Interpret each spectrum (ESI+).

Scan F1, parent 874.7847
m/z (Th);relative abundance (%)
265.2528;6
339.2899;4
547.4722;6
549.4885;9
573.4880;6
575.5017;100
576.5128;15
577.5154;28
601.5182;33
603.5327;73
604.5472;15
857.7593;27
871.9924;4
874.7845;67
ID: Lipid: TG 52:3 (C55H100O6, [M+NH4]+). RT = 10.4 min.
Fragment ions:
874.7845 = precursor
857.7593 = C55H101O6+ (NH3 lost)
604.5472 = C35H74NO6+
603.5327 = C39H71O4+
601.5182 = C39H69O4+
577.5154 = C37H69O4+
576.5128 = C37H68O4+•
575.5017 = C37H67O4+
573.4880 = C37H65O4+
549.4885 = C35H65O4+
547.4722 = C35H63O4+
339.2899 = C21H39O3+
265.2528 = C18H33O+

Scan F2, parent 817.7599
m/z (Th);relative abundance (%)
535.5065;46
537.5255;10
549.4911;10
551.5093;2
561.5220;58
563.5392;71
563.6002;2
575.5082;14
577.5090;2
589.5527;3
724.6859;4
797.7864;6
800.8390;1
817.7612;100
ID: Ion formula probably C53H101O5+. RT = 10.7 min.
Fragment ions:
817.7612 = precursor
563.5392 = C37H71O3+
561.5220 = C37H69O3+
537.5255 = C35H69O3+
535.5065 = C35H67O3+

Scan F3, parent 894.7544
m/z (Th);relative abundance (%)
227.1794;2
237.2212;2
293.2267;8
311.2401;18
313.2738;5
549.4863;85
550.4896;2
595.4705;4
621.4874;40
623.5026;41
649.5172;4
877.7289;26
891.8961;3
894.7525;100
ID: [M+NH4]+ of TG 54:7, C57H96O6 (rule-based lipid annotation). RT = 10.0 min.
Fragment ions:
894.7525 = precursor
877.7289 = C57H97O6+ (NH3 lost)
649.5172 = C43H69O4+
623.5026 = C41H67O4+
621.4874 = C41H65O4+
595.4705 = C39H63O4+
549.4863 = C35H65O4+
313.2738 = C19H37O3+
293.2267 = C22H29+

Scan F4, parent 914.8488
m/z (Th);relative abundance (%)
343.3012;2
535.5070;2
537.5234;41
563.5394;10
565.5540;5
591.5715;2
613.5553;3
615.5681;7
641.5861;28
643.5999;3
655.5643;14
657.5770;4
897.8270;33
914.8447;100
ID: Tentative: TG O-56:4 (C59H108O5, [M+NH4]+). Belongs to ether triacylglycerol. RT = 11.0 min.
Fragment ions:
914.8447 = precursor
897.8270 = C59H109O5+ (NH3 lost)
657.5770 = C43H77O4+
643.5999 = C43H79O3+
641.5861 = C43H77O3+
615.5681 = C41H75O3+
613.5553 = C41H73O3+
591.5715 = C39H75O3+
565.5540 = C37H73O3+
563.5394 = C37H71O3+
537.5234 = C35H69O3+
343.3012 = C24H39O+

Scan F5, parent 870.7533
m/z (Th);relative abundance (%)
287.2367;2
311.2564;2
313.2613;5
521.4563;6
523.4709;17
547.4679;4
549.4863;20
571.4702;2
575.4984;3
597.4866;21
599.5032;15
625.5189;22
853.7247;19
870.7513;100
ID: Ion formula C55H100NO6+; adduct and structure open. Likely class: Glycerolipids. Estimated probability 0.99. RT = 10.0 min.
Fragment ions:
870.7513 = precursor
853.7247 = C55H97O6+ (NH3 lost)
625.5189 = C41H69O4+
599.5032 = C39H67O4+
597.4866 = C39H65O4+
571.4702 = C37H63O4+
549.4863 = C35H65O4+
547.4679 = C35H63O4+
523.4709 = C33H63O4+
521.4563 = C33H61O4+
311.2564 = C19H35O3+
287.2367 = C20H31O+

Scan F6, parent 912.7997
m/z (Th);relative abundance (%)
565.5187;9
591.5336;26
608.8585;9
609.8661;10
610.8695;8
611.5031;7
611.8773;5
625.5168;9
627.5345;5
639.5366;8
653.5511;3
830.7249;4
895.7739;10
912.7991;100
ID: triacylglycerol; TG 55:5; C58H102O6; [M+NH4]+. RT = 10.5 min.
Fragment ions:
912.7991 = precursor
895.7739 = C58H103O6+ (NH3 lost)
830.7249 = C52H96NO6+ (C6H10 lost)
653.5511 = C43H73O4+
639.5366 = C42H71O4+
627.5345 = C41H71O4+
625.5168 = C41H69O4+
611.5031 = C40H67O4+
591.5336 = C38H71O4+
565.5187 = C36H69O4+

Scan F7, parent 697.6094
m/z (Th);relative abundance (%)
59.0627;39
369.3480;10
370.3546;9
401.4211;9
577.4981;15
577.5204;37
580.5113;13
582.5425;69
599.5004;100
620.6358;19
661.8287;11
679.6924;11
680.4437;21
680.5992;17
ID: Ion formula C41H81N2O6+; adduct and structure open. This ion alone may not settle the call. Estimated probability 0.95. RT = 8.7 min.
Fragment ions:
599.5004 = C34H67N2O6+ (C7H14 lost)
582.5425 = C36H72NO4+
580.5113 = C39H66NO2+
577.5204 = C37H69O4+
369.3480 = C22H45N2O2+

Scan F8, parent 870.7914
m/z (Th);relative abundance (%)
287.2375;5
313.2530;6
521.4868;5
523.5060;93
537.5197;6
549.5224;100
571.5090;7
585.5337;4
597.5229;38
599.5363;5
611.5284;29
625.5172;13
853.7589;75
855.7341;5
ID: Ion formula C56H104NO5+; adduct and structure open. Likely class: Glycerolipids. Estimated probability 0.92. RT = 10.6 min.
Fragment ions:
853.7589 = C56H101O5+ (NH3 lost)
611.5284 = C40H69NO3+•
599.5363 = C40H71O3+
597.5229 = C40H69O3+
571.5090 = C38H67O3+
549.5224 = C36H69O3+
523.5060 = C34H67O3+
313.2530 = C22H33O+
287.2375 = C20H31O+

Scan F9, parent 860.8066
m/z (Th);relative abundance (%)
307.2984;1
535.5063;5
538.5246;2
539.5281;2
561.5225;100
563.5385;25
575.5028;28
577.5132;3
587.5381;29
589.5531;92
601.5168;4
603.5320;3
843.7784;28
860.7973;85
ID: Level 3: C55H102O5 | [M+NH4]+ | TG O-52:3 or isomer. Only the total of carbons and double bonds is known. Class: ether triacylglycerol. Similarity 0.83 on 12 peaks. RT = 10.7 min.
Fragment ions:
860.7973 = precursor
843.7784 = C55H103O5+ (NH3 lost)
589.5531 = C39H73O3+
563.5385 = C37H71O3+
561.5225 = C37H69O3+
535.5063 = C35H67O3+
307.2984 = C21H39O+

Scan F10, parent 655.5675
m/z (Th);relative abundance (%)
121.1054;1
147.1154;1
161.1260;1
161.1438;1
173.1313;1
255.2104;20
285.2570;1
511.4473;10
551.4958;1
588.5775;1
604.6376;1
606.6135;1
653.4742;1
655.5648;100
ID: Ion formula C43H75O4+; adduct and structure open. Estimated probability 0.92. RT = 9.7 min.
Fragment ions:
655.5648 = precursor
511.4473 = C35H59O2+
285.2570 = C21H33+
255.2104 = C19H27+
173.1313 = C13H17+

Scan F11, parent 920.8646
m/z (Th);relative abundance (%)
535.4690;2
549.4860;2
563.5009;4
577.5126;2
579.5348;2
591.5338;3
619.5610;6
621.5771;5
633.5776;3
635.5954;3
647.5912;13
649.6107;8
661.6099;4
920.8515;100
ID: [M+NH4]+ of TG 55:1, C58H110O6 (rule-based lipid annotation). Sum composition; the individual chains are not resolved. RT = 11.1 min.
Fragment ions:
661.6099 = C43H81O4+
649.6107 = C42H81O4+
635.5954 = C41H79O4+
633.5776 = C41H77O4+
621.5771 = C40H77O4+
591.5338 = C38H71O4+
579.5348 = C37H71O4+
563.5009 = C36H67O4+
549.4860 = C35H65O4+
535.4690 = C34H63O4+

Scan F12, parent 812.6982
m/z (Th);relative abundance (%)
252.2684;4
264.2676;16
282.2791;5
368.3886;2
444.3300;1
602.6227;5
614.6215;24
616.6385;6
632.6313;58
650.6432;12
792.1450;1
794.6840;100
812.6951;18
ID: Ion formula C48H94NO8+; adduct and structure open. Likely class: Sphingolipids. Estimated probability 1.00. RT = 8.3 min.
Fragment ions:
812.6951 = precursor
794.6840 = C48H92NO7+ (H2O lost)
650.6432 = C42H84NO3+
632.6313 = C42H82NO2+
616.6385 = C42H82NO+
614.6215 = C42H80NO+
602.6227 = C41H80NO+
282.2791 = C18H36NO+
264.2676 = C18H34N+

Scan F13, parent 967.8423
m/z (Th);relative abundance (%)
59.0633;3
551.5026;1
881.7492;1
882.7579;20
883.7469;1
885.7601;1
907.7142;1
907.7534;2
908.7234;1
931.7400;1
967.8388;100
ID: Ion formula C61H111N2O6+; adduct and structure open. This ion alone may not settle the call. Estimated probability 0.97. RT = 10.6 min.
Fragment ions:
967.8388 = precursor
885.7601 = C55H101N2O6+ (C6H10 lost)
882.7579 = C56H100NO6+ (C5H11N lost)

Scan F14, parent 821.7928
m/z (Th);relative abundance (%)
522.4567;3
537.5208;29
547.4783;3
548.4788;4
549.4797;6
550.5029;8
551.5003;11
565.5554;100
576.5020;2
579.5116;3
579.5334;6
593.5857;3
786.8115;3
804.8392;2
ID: Ion formula probably C53H105O5+. RT = 11.2 min.
Fragment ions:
579.5334 = C37H71O4+
565.5554 = C37H73O3+
551.5003 = C35H67O4+
537.5208 = C35H69O3+

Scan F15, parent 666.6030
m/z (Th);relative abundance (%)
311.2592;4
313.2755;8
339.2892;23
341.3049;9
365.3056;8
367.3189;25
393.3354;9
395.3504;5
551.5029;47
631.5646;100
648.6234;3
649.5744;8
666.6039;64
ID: diacylglycerol; DG 38:2; C41H76O5; [M+NH4]+. RT = 8.5 min.
Fragment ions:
666.6039 = precursor
649.5744 = C41H77O5+ (NH3 lost)
631.5646 = C41H75O4+ (H2O + NH3 lost)
551.5029 = C35H67O4+
395.3504 = C25H47O3+
393.3354 = C25H45O3+
367.3189 = C23H43O3+
365.3056 = C23H41O3+
341.3049 = C21H41O3+
339.2892 = C21H39O3+

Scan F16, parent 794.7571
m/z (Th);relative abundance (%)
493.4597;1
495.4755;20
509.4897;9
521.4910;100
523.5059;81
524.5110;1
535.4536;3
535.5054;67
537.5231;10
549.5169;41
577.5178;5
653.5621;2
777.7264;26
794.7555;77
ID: Likely formula C50H96O5 ([M+NH4]+, ion C50H100NO5+). Likely class: Glycerolipids. Estimated probability 0.98. RT = 10.6 min.
Fragment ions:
794.7555 = precursor
537.5231 = C35H69O3+
535.5054 = C35H67O3+
523.5059 = C34H67O3+
521.4910 = C34H65O3+
509.4897 = C33H65O3+
495.4755 = C32H63O3+

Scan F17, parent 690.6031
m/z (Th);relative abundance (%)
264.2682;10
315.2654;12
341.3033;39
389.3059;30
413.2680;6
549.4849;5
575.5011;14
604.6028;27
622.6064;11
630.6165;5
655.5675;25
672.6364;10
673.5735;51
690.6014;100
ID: Ion formula C43H80NO5+; adduct and structure open. Likely class: Glycerolipids. Estimated probability 1.00. RT = 8.4 min.
Fragment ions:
690.6014 = precursor
673.5735 = C43H77O5+ (NH3 lost)
655.5675 = C43H75O4+ (H2O + NH3 lost)
604.6028 = C40H78NO2+ (C3H2O3 lost)
575.5011 = C37H67O4+
549.4849 = C35H65O4+
389.3059 = C25H41O3+
341.3033 = C21H41O3+
264.2682 = C18H34N+

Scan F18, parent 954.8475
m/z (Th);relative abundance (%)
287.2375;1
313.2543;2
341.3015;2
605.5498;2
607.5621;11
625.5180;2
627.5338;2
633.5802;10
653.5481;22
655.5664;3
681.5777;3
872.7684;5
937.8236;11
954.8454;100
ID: Ion formula C61H112NO6+; adduct and structure open. Likely class: Glycerolipids. Estimated probability 1.00. RT = 10.8 min.
Fragment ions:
954.8454 = precursor
937.8236 = C61H109O6+ (NH3 lost)
872.7684 = C55H102NO6+ (C6H10 lost)
681.5777 = C45H77O4+
655.5664 = C43H75O4+
653.5481 = C43H73O4+
633.5802 = C41H77O4+
627.5338 = C41H71O4+
625.5180 = C41H69O4+
607.5621 = C39H75O4+
605.5498 = C39H73O4+
287.2375 = C20H31O+

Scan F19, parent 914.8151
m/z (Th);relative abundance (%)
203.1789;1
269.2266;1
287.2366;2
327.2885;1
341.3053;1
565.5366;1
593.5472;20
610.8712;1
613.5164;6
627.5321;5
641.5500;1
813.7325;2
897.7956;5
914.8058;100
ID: triacylglycerol; TG 55:4; C58H104O6; [M+NH4]+. RT = 10.7 min.
Fragment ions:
914.8058 = precursor
813.7325 = C53H97O5+
641.5500 = C42H73O4+
627.5321 = C41H71O4+
613.5164 = C40H69O4+
593.5472 = C38H73O4+
565.5366 = C40H69O+
341.3053 = C21H41O3+
327.2885 = C20H39O3+
287.2366 = C20H31O+
269.2266 = C20H29+
203.1789 = C15H23+

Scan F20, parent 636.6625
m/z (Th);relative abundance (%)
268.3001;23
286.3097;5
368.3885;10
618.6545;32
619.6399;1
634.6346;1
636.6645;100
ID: Ion formula C42H86NO2+; adduct and structure open. Estimated probability 1.00. RT = 9.3 min.
Fragment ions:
636.6645 = precursor
618.6545 = C42H84NO+ (H2O lost)
368.3885 = C24H50NO+
286.3097 = C18H40NO+
268.3001 = C18H38N+

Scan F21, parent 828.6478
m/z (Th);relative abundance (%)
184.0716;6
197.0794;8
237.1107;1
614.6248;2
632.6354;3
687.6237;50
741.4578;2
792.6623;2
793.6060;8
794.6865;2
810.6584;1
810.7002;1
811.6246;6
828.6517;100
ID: Ion formula C47H91NO8P+; adduct and structure open. Likely class: Glycerophospholipids. Estimated probability 1.00. RT = 8.3 min.
Fragment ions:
828.6517 = precursor
811.6246 = C47H88O8P+ (NH3 lost)
793.6060 = C47H86O7P+ (H2O + NH3 lost)
687.6237 = C45H83O4+
632.6354 = C42H82NO2+
197.0794 = C10H13O4+
184.0716 = C9H12O4+•

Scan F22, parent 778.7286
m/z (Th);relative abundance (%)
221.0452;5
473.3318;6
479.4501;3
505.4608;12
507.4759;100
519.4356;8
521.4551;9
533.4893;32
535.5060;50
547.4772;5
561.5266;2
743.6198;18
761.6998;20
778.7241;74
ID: Likely formula C49H92O5 ([M+NH4]+, ion C49H96NO5+). Likely class: Glycerolipids. Estimated probability 0.91. RT = 10.2 min.
Fragment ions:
778.7241 = precursor
761.6998 = C49H93O5+ (NH3 lost)
535.5060 = C35H67O3+
533.4893 = C35H65O3+
521.4551 = C33H61O4+
507.4759 = C33H63O3+
505.4608 = C33H61O3+

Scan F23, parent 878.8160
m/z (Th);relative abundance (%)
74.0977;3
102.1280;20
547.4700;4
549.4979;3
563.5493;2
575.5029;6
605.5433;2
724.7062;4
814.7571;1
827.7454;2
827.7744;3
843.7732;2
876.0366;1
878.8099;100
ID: Ion formula C55H108NO6+; adduct and structure open. Likely class: Glycerolipids. Estimated probability 0.97. RT = 10.1 min.
Fragment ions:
878.8099 = precursor
827.7744 = C54H101NO4+•

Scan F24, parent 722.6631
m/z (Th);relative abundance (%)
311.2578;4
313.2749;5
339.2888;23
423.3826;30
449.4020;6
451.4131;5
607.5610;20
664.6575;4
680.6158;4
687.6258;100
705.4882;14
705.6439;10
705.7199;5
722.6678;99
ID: diacylglycerol; DG 18:1_24:1; C45H84O5; [M+NH4]+. RT = 9.3 min.
Fragment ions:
722.6678 = precursor
687.6258 = C45H83O4+ (H2O + NH3 lost)
680.6158 = C42H82NO5+ (C3H6 lost)
664.6575 = C43H86NO3+ (C2H2O2 lost)
451.4131 = C29H55O3+
423.3826 = C27H51O3+
339.2888 = C21H39O3+
313.2749 = C19H37O3+
311.2578 = C19H35O3+

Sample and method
Organism: Mus musculus
Study design: Macrophages from wild type and RAGE knockout mice were left untreated or exposed to BSA control, palmitate plus oleate, or conditioned media from adipocytes treated with BSA or palmitate plus oleate. The study examines how fatty acids and genotype affect macrophage lipid levels, with 4 replicates per group.
Sample: genotype: wild type; treatment: adipocyte conditioned medium, BSA; material: macrophages; method: QTOF positive mode
Title: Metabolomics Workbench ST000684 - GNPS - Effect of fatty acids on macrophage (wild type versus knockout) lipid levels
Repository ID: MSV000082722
